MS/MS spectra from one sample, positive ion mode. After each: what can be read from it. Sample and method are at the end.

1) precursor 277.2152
strong (>30%): 149.1308 [C11H17+] 137.0577 [C8H9O2+] 135.1150 [C10H15+] 121.0998 [C9H13+] 107.0846 [C8H11+] 93.0690 [C7H9+]
medium (5-30%): 204.0408 177.1616 [C13H21+] 163.1461 [C12H19+] 161.1304 [C12H17+] 156.0105 150.1342 147.1155 [C11H15+] 138.0620 133.0990 [C10H13+] 124.0855 123.1154 [C9H15+] 122.1028 122.0356 119.0844 [C9H11+] 109.1000 [C8H13+] 105.0689 [C8H9+] 95.0846 [C7H11+] 91.0537 [C7H7+] 81.0693 [C6H9+] 79.0540 [C6H7+]
weak (<5%): 189.1612 175.1479 137.1299 [C10H17+] 136.1178 134.1038 131.0847 108.0888 108.0438 94.0731 83.0845 [C6H11+]
ID: Ion formula C18H29O2+; adduct and structure open. Estimated probability 0.99. RT = 6.7 min

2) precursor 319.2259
strong (>30%): 221.1523 [C14H21O2+ (loss of C6H10O)] 175.1466 [C13H19+]
medium (5-30%): 222.1565 193.1568 [C13H21O+] 176.1502 147.1148 [C11H15+] 133.0997 [C10H13+] 120.0805 119.0839 [C9H11+] 105.0686 [C8H9+]
weak (<5%): 317.3221 255.2093 203.1421 185.1322 177.1604 159.1162 145.0992 135.1143 121.0995 [C9H13+] 107.0846 95.0837
ID: Ion formula C20H31O3+; adduct and structure open. Estimated probability 0.99. RT = 6.5 min

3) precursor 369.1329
strong (>30%): 177.0531 [C10H9O3+] 151.0742 [C9H11O2+] 145.0264 [C9H5O2+]
medium (5-30%): 285.1123 [C17H17O4+ (loss of C4H4O2)] 253.0845 [C16H13O3+] 225.0882 [C15H13O2+] 219.0660 178.0568 161.0576 [C10H9O2+] 149.0587 [C9H9O2+] 146.0302 137.0583 [C8H9O2+] 136.0512 117.0323 [C8H5O+]
weak (<5%): 286.1168 270.0875 254.0863 221.0604 176.0803 159.1139 151.0359 [C8H7O3+] 135.1158 135.0396 123.1129 85.0274
ID: curcumin, C21H20O6, [M+H]+, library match (level 2). SMILES COc1cc(C=CC(=O)CC(=O)C=Cc2ccc(O)c(OC)c2)ccc1O The isomer COc1cc(C=CC(=O)C=C(O)C=Cc2ccc(O)c(OC)c2)ccc1O fits about as well. Class: Diarylheptanoids. RT = 6.2 min

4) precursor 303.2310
strong (>30%): 257.2244 [C19H29+ (loss of CH2O2)] 201.1625 [C15H21+] 177.0901 [C11H13O2+] 161.1313 [C12H17+] 147.1154 [C11H15+] 145.0632 [C10H9O+] 137.0579 [C8H9O2+] 133.1002 [C10H13+]
medium (5-30%): 259.2061 [C18H27O+ (loss of C2H4O)] 258.2298 247.1687 [C16H23O2+ (loss of C4H8)] 215.1773 [C16H23+ (loss of C4H8O2)] 202.1635 193.1206 [C12H17O2+] 187.1450 [C14H19+] 175.1474 [C13H19+] 173.1315 [C13H17+] 165.1250 [C11H17O+] 163.1454 [C12H19+] 162.0663 159.1160 [C12H15+] 149.1313 [C11H17+] 146.0675 145.0994 [C11H13+] 135.1157 [C10H15+] 131.0845 [C10H11+] 123.1156 [C9H15+] 121.1009 [C9H13+] 119.0837 [C9H11+] 117.0687 [C9H9+] 109.0996 [C8H13+] 107.0841 [C8H11+] 105.0683 [C8H9+] 95.0860 [C7H11+] 93.0698 [C7H9+] 81.0693 [C6H9+]
ID: Ion formula C20H31O2+; adduct and structure open. Estimated probability 0.99. RT = 6.5 min.
Ranked candidates: CC1(C(=O)O)CCCC2(C)C3CCC4CC3(CCC12)CC4CO as [M+H-H2O]+ 10% | C=CC1(C)C=C2CCC3C(C)(C(=O)O)CCCC3(C)C2CC1 as [M+H]+ 8% | Isocupressic acid, C=C1CCC2C(C)(C(=O)O)CCCC2(C)C1CCC(C)=CCO as [M+H-H2O]+ 5% | CC1(O)CC23CCC4C(C)(C(=O)O)CCCC4(C)C2CCC1C3 as [M+H-H2O]+ 3% | none of these 74%

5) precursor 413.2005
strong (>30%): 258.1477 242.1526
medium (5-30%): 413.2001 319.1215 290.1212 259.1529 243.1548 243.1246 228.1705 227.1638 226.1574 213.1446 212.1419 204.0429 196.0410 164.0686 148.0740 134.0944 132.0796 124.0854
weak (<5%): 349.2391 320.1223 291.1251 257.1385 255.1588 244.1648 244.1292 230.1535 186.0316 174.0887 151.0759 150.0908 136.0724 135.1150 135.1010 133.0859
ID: Not annotated. RT = 6.6 min

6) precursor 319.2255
strong (>30%): 255.2097 [C19H27+ (loss of CH2O2 + H2O)] 221.1517 [C14H21O2+ (loss of C6H10O)] 175.1467 [C13H19+] 147.1149 [C11H15+] 133.0990 [C10H13+] 121.1002 [C9H13+]
medium (5-30%): 273.2191 [C19H29O+ (loss of CH2O2)] 243.2080 [C18H27+ (loss of C2H4O3)] 213.1624 [C16H21+] 201.1621 [C15H21+] 199.1465 [C15H19+] 187.1490 185.1304 [C14H17+] 176.1497 173.1309 [C13H17+] 171.1141 [C13H15+] 165.1264 [C11H17O+] 163.1480 [C12H19+] 161.1324 [C12H17+] 159.1144 [C12H15+] 157.0990 [C12H13+] 149.1308 [C11H17+] 148.1178 145.0997 [C11H13+] 135.1162 [C10H15+] 131.0839 [C10H11+] 123.1144 [C9H15+] 122.1040 119.0835 [C9H11+] 117.0683 [C9H9+] 109.1007 [C8H13+] 107.0841 [C8H11+] 105.0683 [C8H9+] 95.0867 93.0712 81.0698 [C6H9+]
ID: Ion formula C20H31O3+; adduct and structure open. Estimated probability 0.99. RT = 6.3 min

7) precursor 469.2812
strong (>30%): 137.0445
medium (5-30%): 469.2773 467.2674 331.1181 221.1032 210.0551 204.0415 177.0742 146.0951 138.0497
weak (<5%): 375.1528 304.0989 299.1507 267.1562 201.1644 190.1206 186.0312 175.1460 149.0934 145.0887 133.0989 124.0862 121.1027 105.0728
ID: Not annotated. RT = 6.6 min

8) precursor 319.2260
strong (>30%): 221.1515 [C14H21O2+ (loss of C6H10O)] 175.1463 [C13H19+] 147.1151 [C11H15+] 137.0581 [C8H9O2+] 119.0845 [C9H11+]
medium (5-30%): 273.2199 [C19H29O+ (loss of CH2O2)] 255.2101 [C19H27+ (loss of CH2O2 + H2O)] 213.1621 [C16H21+] 199.1448 [C15H19+] 187.1471 [C14H19+] 185.1294 [C14H17+] 176.1515 173.1311 [C13H17+] 171.1143 [C13H15+] 165.1268 [C11H17O+] 163.1111 [C11H15O+] 163.0731 [C10H11O2+] 161.1304 [C12H17+] 159.1147 [C12H15+] 157.0993 [C12H13+] 151.1080 149.1320 [C11H17+] 148.1170 145.1001 [C11H13+] 135.1146 [C10H15+] 133.0999 [C10H13+] 131.0837 [C10H11+] 131.0479 [C9H7O+] 123.1150 [C9H15+] 121.1008 [C9H13+] 109.0991 [C8H13+] 107.0838 [C8H11+] 105.0685 [C8H9+] 95.0847 [C7H11+] 93.0683 [C7H9+] 91.0535 [C7H7+]
ID: Ion formula C20H31O3+; adduct and structure open. Estimated probability 0.99. RT = 6.2 min

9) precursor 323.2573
strong (>30%): 277.2513 [C19H33O+ (loss of CH2O2)] 163.1467 [C12H19+] 149.1307 [C11H17+] 135.1153 [C10H15+] 121.0998 [C9H13+]
medium (5-30%): 305.2464 [C20H33O2+ (loss of H2O)] 287.2361 [C20H31O+ (loss of 2 H2O)] 278.2548 259.2404 [C19H31+ (loss of CH2O2 + H2O)] 221.1886 [C15H25O+] 203.1783 [C15H23+] 195.1733 [C13H23O+] 191.1780 [C14H23+] 189.1625 [C14H21+] 181.1205 [C11H17O2+] 177.1623 [C13H21+] 175.1464 [C13H19+] 161.1309 [C12H17+] 151.1457 [C11H19+] 150.1340 147.1152 [C11H15+] 139.1103 [C9H15O+] 137.1305 [C10H17+] 136.1188 133.0996 [C10H13+] 123.1154 [C9H15+] 119.0846 [C9H11+] 109.1001 [C8H13+] 107.0844 [C8H11+] 99.0791 [C6H11O+] 95.0846 [C7H11+] 93.0690 [C7H9+] 81.0693 [C6H9+]
weak (<5%): 164.1504 105.0689 [C8H9+] 83.0847 [C6H11+]
ID: Level 2: Imbricatolic Acid | C20H34O3 | [M+H]+ | C=C1CCC2C(C)(C(=O)O)CCCC2(C)C1CCC(C)CCO. (Lipids and lipid-like molecules / Prenol lipids). RT = 6.7 min

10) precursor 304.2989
strong (>30%): 304.2988 [C21H38N+ (precursor)] 212.2359 [C14H30N+ (loss of C7H8)] 91.0533 [C7H7+]
medium (5-30%): 213.2400 92.0571
weak (<5%): 188.1118 187.1093 58.0666
ID: [M]+ of C21H38N: Benzododecinium, CCCCCCCCCCCC[N+](C)(C)Cc1ccccc1, or an isomer much like it. Estimated probability 0.96. RT = 6.9 min.
Ranked candidates for C21H38N [M]+: Benzododecinium, CCCCCCCCCCCC[N+](C)(C)Cc1ccccc1 96% | none of these 4%

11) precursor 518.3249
strong (>30%): 337.2722 [C21H37O3+] 184.0710 [C5H15NO4P+]
medium (5-30%): 518.3218 [C26H49NO7P+ (precursor)] 515.2850 338.2768 195.0837 185.0747 137.0600 [C8H9O2+] 133.1001 [C10H13+] 124.9995 [C2H6O4P+] 109.0998 [C8H13+] 104.1055 [C5H14NO+] 81.0691 [C6H9+]
weak (<5%): 500.3186 350.2708 221.1480 201.1640 [C15H21+] 191.1049 173.0192 [C3H10O6P+] 159.1156 [C12H15+] 138.0628 123.1137 111.0764 107.0849 [C8H11+]
ID: lysophosphatidylcholine; LPC 18:3; C26H48NO7P; [M+H]+. Double-bond position and branching are not determined. RT = 6.6 min

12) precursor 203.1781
strong (>30%): 147.1146 [C11H15+ (loss of C4H8)] 145.1000 [C11H13+ (loss of C4H10)] 133.0995 [C10H13+ (loss of C5H10)] 119.0840 [C9H11+ (loss of C6H12)] 105.0688 [C8H9+ (loss of C7H14)]
medium (5-30%): 203.1769 [C15H23+ (precursor)] 174.1378 173.1325 [C13H17+ (loss of C2H6)] 161.1313 [C12H17+ (loss of C3H6)] 160.1219 159.1157 [C12H15+ (loss of C3H8)] 148.1196 134.1009 132.0909 131.0842 [C10H11+ (loss of C5H12)] 130.0743 121.0987 [C9H13+ (loss of C6H10)] 117.0677 [C9H9+ (loss of C6H14)] 115.0514 109.1003 [C8H13+ (loss of C7H10)] 107.0821 106.0721 95.0854 [C7H11+] 93.0692 [C7H9+] 91.0533 [C7H7+] 81.0694 [C6H9+] 79.0547 [C6H7+]
weak (<5%): 188.1545 175.1471 146.1020 144.0976 135.1102 129.0681 123.1116 92.0571
ID: Ion formula C15H23+; adduct and structure open. Estimated probability 1.00. RT = 7.0 min

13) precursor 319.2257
strong (>30%): 221.1519 [C14H21O2+ (loss of C6H10O)] 175.1466 [C13H19+]
medium (5-30%): 222.1544 179.0686 [C10H11O3+] 176.1495 147.1149 [C11H15+] 133.0995 [C10H13+] 121.1002 [C9H13+] 119.0846 [C9H11+]
weak (<5%): 317.2085 273.2182 255.2095 [C19H27+ (loss of CH2O2 + H2O)] 203.1416 201.1653 199.1449 193.1561 [C13H21O+] 185.1310 177.1586 173.1320 161.1332 159.1154 149.1295 145.1004 137.0593 131.0846 123.1158 107.0847 105.0673 [C8H9+] 95.0846 81.0698
ID: Ion formula C20H31O3+; adduct and structure open. Estimated probability 0.99. RT = 6.9 min

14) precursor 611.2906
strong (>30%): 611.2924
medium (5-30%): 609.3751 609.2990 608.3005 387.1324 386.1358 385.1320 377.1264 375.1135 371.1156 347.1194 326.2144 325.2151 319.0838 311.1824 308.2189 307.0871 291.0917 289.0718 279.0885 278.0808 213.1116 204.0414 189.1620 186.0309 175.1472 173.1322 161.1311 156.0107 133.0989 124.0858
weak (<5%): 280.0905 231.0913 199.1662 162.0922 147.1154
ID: No annotation. RT = 6.8 min

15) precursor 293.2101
strong (>30%): 219.1725 [C15H23O+ (loss of C3H6O2)] 133.1003 [C10H13+] 131.0845 [C10H11+] 119.0852 [C9H11+] 109.0631 [C7H9O+] 105.0690 [C8H9+] 93.0690 [C7H9+] 91.0533 [C7H7+]
medium (5-30%): 275.2018 220.1759 203.1388 173.1309 [C13H17+] 159.1156 [C12H15+] 149.0957 [C10H13O+] 147.1161 [C11H15+] 145.0998 [C11H13+] 143.0849 [C11H11+] 137.0961 [C9H13O+] 137.0577 [C8H9O2+] 135.1149 [C10H15+] 135.0798 [C9H11O+] 132.0827 123.0791 [C8H11O+] 121.0994 [C9H13+] 117.0687 [C9H9+] 111.0788 [C7H11O+] 109.0990 [C8H13+] 107.0844 [C8H11+] 107.0492 [C7H7O+] 95.0848 [C7H11+] 85.0642 [C5H9O+] 81.0692 [C6H9+] 79.0541 [C6H7+]
weak (<5%): 161.1280 129.0683 [C10H9+] 99.0438 [C5H7O2+]
ID: Ion formula C18H29O3+; adduct and structure open. Estimated probability 1.00. RT = 6.9 min

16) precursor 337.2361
strong (>30%): 301.2158 [C20H29O2+ (loss of 2 H2O)] 291.2310 [C19H31O2+ (loss of CH2O2)] 273.2208 [C19H29O+ (loss of CH2O2 + H2O)] 255.2083 [C19H27+ (loss of CH6O4)] 175.1476 [C13H19+] 161.1307 [C12H17+] 149.1315 [C11H17+] 147.1148 [C11H15+] 135.1160 [C10H15+] 121.0994 [C9H13+]
medium (5-30%): 292.2328 283.2038 [C20H27O+ (loss of 3 H2O)] 209.1518 [C13H21O2+] 203.1419 [C14H19O+] 199.1468 191.1408 [C13H19O+] 191.1029 [C12H15O2+] 189.1249 [C13H17O+] 177.1245 [C12H17O+] 173.1297 [C13H17+] 165.1245 [C11H17O+] 163.1460 [C12H19+] 163.1104 [C11H15O+] 150.1355 145.1005 [C11H13+] 139.1118 [C9H15O+] 137.1301 [C10H17+] 133.0992 [C10H13+] 125.0945 [C8H13O+] 123.1163 [C9H15+] 119.0839 [C9H11+] 109.0993 [C8H13+] 107.0845 [C8H11+] 105.0676 [C8H9+] 95.0847 [C7H11+] 93.0692 [C7H9+]
ID: Likely formula C20H32O4 ([M+H]+, ion C20H33O4+). Estimated probability 0.94. RT = 6.5 min.
Ranked candidates for C20H32O4 [M+H]+: Dihydroagathic acid, C=C1CCC2C(C)(C(=O)O)CCCC2(C)C1CCC(C)CC(=O)O 23% | none of these 77%

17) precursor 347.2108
strong (>30%): 148.0736 [C9H10NO+]
medium (5-30%): 347.2094 [C23H27N2O+ (precursor)] 345.2400 204.0404 198.0907 [C13H12NO+] 176.1067 [C11H14NO+] 170.0588 [C11H8NO+] 149.1295 [C11H17+] 149.0779
weak (<5%): 226.1541 219.1720 203.1754 173.1318 163.1448 161.1296 [C12H17+] 145.1014 142.0622 133.1017 131.0839 121.0984 107.0840 95.0846
ID: Likely formula C23H26N2O ([M+H]+, ion C23H27N2O+). Estimated probability 0.91. RT = 6.5 min

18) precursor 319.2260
strong (>30%): 221.1522 [C14H21O2+ (loss of C6H10O)] 175.1470 [C13H19+]
medium (5-30%): 222.1557 176.1496 161.1318 [C12H17+] 149.1304 [C11H17+] 147.1152 [C11H15+] 135.1151 [C10H15+] 133.0994 [C10H13+] 121.0999 [C9H13+] 119.0844 [C9H11+] 107.0848 [C8H11+] 105.0693 [C8H9+]
weak (<5%): 275.2362 257.2266 255.2098 203.1418 201.1620 199.1493 193.1577 [C13H21O+] 193.1240 185.1298 177.1620 173.1322 165.1252 163.1477 159.1158 157.0991 145.0989 [C11H13+] 131.0836 123.1150 120.0882 109.0999 [C8H13+] 95.0847 [C7H11+] 93.0696 81.0699
ID: Ion formula C20H31O3+; adduct and structure open. Estimated probability 0.99. RT = 6.4 min

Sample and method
MS platform: maXis
Sample: method: C18 reverse phase UHPLC, maXis Impact HD, ESI positive, LC-MS/MS; run type: blank
Title: GFOP - Food - Italy - Italy plate1
Tags: food, Italy
